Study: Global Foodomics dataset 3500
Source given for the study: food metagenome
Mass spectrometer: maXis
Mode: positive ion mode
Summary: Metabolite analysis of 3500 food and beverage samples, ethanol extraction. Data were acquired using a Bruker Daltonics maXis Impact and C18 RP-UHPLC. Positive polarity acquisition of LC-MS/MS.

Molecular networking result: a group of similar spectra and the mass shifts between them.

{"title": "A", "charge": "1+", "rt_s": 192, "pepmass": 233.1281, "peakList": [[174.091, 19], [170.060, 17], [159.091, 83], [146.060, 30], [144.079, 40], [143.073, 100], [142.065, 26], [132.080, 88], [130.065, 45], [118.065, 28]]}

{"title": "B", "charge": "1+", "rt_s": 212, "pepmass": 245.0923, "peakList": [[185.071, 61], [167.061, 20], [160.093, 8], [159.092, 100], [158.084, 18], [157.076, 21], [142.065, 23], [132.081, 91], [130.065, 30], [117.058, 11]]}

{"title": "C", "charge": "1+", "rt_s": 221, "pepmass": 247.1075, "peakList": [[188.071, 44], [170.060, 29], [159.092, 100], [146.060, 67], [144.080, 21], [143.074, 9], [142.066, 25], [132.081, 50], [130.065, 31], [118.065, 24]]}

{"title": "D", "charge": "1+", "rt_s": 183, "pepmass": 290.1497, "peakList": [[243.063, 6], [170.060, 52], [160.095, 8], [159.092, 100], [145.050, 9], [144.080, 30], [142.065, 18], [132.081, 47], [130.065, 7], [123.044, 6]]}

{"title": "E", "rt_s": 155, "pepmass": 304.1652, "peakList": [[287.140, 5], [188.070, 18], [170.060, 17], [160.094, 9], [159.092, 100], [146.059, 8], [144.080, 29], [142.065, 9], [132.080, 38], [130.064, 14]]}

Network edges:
E - D: 14.016 (+CH2)
E - C: 57.058 (+C3H7N)
E - A: 71.037 (+C3H5NO)
C - B: 2.015 (+H2)

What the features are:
D: Level 3: C15H19N3O3 | [M+H]+ | CC(C)(NC(=O)C(N)Cc1c[nH]c2ccccc12)C(=O)O or isomer
E: analog of D with +CH2: C16H21N3O3 as [M+H]+ (level 3). Likely change: one more CH2 (methylated form or homolog).
C: N-Acetyltryptophan, C13H14N2O3, [M+H]+, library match (level 2). SMILES CC(=O)NC(Cc1c[nH]c2ccccc12)C(=O)O. (Carboxylic acids and derivatives)
A: Neutral formula C13H16N2O2 ([M+H]+); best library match Tryptophan ethyl ester, SMILES CCOC(=O)C(N)Cc1c[nH]c2ccccc12. Belongs to Organic acids and derivatives / Carboxylic acids and derivatives.
B: The ion is C13H13N2O3+. Likely class: Indoles and derivatives.
